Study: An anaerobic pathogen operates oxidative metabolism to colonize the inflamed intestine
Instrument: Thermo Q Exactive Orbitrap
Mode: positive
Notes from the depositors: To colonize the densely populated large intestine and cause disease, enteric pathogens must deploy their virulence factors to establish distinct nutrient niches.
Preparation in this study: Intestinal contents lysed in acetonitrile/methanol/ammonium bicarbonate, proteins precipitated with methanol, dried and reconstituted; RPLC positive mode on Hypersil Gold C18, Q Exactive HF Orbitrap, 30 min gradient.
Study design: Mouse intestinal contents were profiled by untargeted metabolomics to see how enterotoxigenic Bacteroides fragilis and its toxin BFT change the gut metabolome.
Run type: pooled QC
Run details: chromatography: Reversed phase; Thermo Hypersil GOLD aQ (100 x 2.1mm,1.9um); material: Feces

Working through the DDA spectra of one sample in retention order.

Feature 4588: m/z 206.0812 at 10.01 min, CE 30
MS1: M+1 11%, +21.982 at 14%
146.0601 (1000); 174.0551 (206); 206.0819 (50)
Ion C11H12NO3+, likely [M+H]+ of C11H11NO3; structure open. Confidence 0.98.
Fragment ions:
  m/z 146.0601 C9H8NO+
  m/z 174.0551 C10H8NO2+
  m/z 206.0819 C11H12NO3+ (precursor)
Ranked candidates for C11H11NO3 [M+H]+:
  Methyl oxindole-3-acetate, COC(=O)CC1C(=O)Nc2ccccc21 0.40
  none of these 0.60

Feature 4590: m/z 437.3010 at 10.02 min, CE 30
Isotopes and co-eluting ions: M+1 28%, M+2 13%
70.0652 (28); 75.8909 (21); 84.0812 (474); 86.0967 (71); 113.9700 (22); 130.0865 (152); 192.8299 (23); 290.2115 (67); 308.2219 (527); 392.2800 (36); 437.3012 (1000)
C24H41N2O5+ fits the precursor and fragments; [M+H]+ of C24H40N2O5. Structure not assigned.
Fragment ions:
  m/z 70.0652 C4H8N+
  m/z 84.0812 C5H10N+
  m/z 86.0967 C5H12N+
  m/z 130.0865 C6H12NO2+
  m/z 290.2115 C18H28NO2+
  m/z 308.2219 C18H30NO3+
  m/z 392.2800 C23H38NO4+
  m/z 437.3012 C24H41N2O5+ (precursor)

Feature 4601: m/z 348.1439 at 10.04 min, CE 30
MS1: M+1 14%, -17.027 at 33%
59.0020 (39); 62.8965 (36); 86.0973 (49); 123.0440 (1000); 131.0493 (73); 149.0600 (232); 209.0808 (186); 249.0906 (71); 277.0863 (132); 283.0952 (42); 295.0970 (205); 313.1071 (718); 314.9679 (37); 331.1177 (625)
Ion C18H22NO6+, likely [M+NH4]+ of C18H18O6; structure open. Confidence 0.99.
Fragment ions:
  m/z 123.0440 C7H7O2+
  m/z 131.0493 C9H7O+
  m/z 149.0600 C9H9O2+
  m/z 209.0808 C11H13O4+
  m/z 249.0906 C17H13O2+
  m/z 277.0863 C18H13O3+
  m/z 295.0970 C18H15O4+
  m/z 313.1071 C18H17O5+
  m/z 331.1177 C18H19O6+
Ranked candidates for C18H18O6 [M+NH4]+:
  3,4-bis[(3,4-dihydroxyphenyl)methyl]oxolan-2-one, O=C1OCC(Cc2ccc(O)c(O)c2)C1Cc1ccc(O)c(O)c1 0.48
  4,4-bis[(3,4-dihydroxyphenyl)methyl]oxolan-2-one, O=C1CC(Cc2ccc(O)c(O)c2)(Cc2ccc(O)c(O)c2)CO1 0.05
  none of these 0.47

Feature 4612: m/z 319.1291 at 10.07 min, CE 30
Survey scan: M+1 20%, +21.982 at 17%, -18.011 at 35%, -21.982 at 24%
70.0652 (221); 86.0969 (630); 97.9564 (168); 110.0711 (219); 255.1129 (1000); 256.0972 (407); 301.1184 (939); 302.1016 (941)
Tentative composition C16H19N2O5+. Confidence 0.78.
Fragment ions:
  m/z 70.0652 C4H8N+
  m/z 86.0969 C5H12N+
  m/z 255.1129 C15H15N2O2+
  m/z 256.0972 C15H14NO3+
  m/z 301.1184 C16H17N2O4+
  m/z 302.1016 C16H16NO5+

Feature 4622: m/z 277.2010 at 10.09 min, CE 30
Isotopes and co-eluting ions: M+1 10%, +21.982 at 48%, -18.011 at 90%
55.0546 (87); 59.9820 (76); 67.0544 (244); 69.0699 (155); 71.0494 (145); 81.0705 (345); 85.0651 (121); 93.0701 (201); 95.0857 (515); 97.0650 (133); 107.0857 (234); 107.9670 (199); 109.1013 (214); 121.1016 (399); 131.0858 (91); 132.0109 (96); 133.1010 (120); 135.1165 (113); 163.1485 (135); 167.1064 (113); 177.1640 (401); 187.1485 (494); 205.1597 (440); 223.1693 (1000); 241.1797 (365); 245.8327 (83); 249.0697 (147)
Ion C14H29O5+, likely [M+H]+ of C14H28O5; structure open. Confidence 0.99.
Fragment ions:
  m/z 55.0546 C4H7+
  m/z 67.0544 C5H7+
  m/z 69.0699 C5H9+
  m/z 71.0494 C4H7O+
  m/z 81.0705 C6H9+
  m/z 85.0651 C5H9O+
  m/z 93.0701 C7H9+
  m/z 95.0857 C7H11+
  m/z 97.0650 C6H9O+
  m/z 107.0857 C8H11+
  m/z 109.1013 C8H13+
  m/z 121.1016 C9H13+
  m/z 131.0858 C10H11+
  m/z 133.1010 C10H13+
  m/z 135.1165 C10H15+
  m/z 163.1485 C12H19+
  m/z 177.1640 C13H21+
  m/z 187.1485 C14H19+
  m/z 205.1597 C14H21O+
  m/z 223.1693 C14H23O2+
  m/z 241.1797 C14H25O3+

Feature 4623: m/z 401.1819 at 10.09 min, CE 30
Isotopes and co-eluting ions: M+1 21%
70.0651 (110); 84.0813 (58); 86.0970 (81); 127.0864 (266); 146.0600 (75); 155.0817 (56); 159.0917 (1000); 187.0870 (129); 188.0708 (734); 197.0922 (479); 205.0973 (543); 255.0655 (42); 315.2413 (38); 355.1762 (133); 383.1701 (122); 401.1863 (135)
Ion C20H25N4O5+, likely [M+H]+ of C20H24N4O5; structure open. Confidence 0.94.
Fragment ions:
  m/z 70.0651 C4H8N+
  m/z 84.0813 C5H10N+
  m/z 86.0970 C5H12N+
  m/z 127.0864 C6H11N2O+
  m/z 146.0600 C9H8NO+
  m/z 155.0817 C7H11N2O2+
  m/z 159.0917 C10H11N2+
  m/z 187.0870 C11H11N2O+
  m/z 188.0708 C11H10NO2+
  m/z 197.0922 C9H13N2O3+
  m/z 205.0973 C11H13N2O2+
  m/z 255.0655 C15H11O4+
  m/z 355.1762 C19H23N4O3+
  m/z 401.1863 C20H25N4O5+ (precursor)
Ranked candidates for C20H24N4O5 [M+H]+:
  CC(C)C1N=C(O)C(CC(=O)NC(Cc2c[nH]c3ccccc23)C(=O)O)N=C1O (in silico) 0.06
  CC=C(NC(=O)C(C)NC(C)=O)C(=O)NC(Cc1c[nH]c2ccccc12)C(=O)O (in silico) 0.04
  none of these 0.90

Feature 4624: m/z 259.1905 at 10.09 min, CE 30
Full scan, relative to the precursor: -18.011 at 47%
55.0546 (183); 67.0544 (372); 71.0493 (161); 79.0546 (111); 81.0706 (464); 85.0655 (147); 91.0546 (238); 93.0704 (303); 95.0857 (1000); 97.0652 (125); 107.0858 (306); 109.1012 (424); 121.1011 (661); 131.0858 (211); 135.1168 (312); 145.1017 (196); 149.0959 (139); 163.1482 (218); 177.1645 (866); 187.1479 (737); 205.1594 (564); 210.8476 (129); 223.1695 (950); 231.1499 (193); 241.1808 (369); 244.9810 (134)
Ion C14H27O4+, likely [M+H]+ of C14H26O4; structure open. Confidence 0.88.
Fragment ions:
  m/z 55.0546 C4H7+
  m/z 67.0544 C5H7+
  m/z 71.0493 C4H7O+
  m/z 79.0546 C6H7+
  m/z 81.0706 C6H9+
  m/z 85.0655 C5H9O+
  m/z 91.0546 C7H7+
  m/z 93.0704 C7H9+
  m/z 95.0857 C7H11+
  m/z 97.0652 C6H9O+
  m/z 107.0858 C8H11+
  m/z 109.1012 C8H13+
  m/z 121.1011 C9H13+
  m/z 131.0858 C10H11+
  m/z 135.1168 C10H15+
  m/z 145.1017 C11H13+
  m/z 163.1482 C12H19+
  m/z 177.1645 C13H21+
  m/z 187.1479 C14H19+
  m/z 205.1594 C14H21O+
  m/z 223.1695 C14H23O2+
  m/z 241.1808 C14H25O3+

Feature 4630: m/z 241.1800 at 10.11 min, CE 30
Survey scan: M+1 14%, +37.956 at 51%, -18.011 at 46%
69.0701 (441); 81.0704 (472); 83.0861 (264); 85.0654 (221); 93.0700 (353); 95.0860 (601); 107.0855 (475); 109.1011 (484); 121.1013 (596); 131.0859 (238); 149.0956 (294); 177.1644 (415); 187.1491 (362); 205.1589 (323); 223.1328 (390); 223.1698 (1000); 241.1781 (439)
Ion formula C14H25O3+; adduct and structure open. Confidence 0.99. Possibly an in-source product of 4622.
Fragment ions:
  m/z 69.0701 C5H9+
  m/z 81.0704 C6H9+
  m/z 83.0861 C6H11+
  m/z 85.0654 C5H9O+
  m/z 93.0700 C7H9+
  m/z 95.0860 C7H11+
  m/z 107.0855 C8H11+
  m/z 109.1011 C8H13+
  m/z 121.1013 C9H13+
  m/z 131.0859 C10H11+
  m/z 177.1644 C13H21+
  m/z 187.1491 C14H19+
  m/z 205.1589 C14H21O+
  m/z 223.1698 C14H23O2+
  m/z 241.1781 C14H25O3+ (precursor)
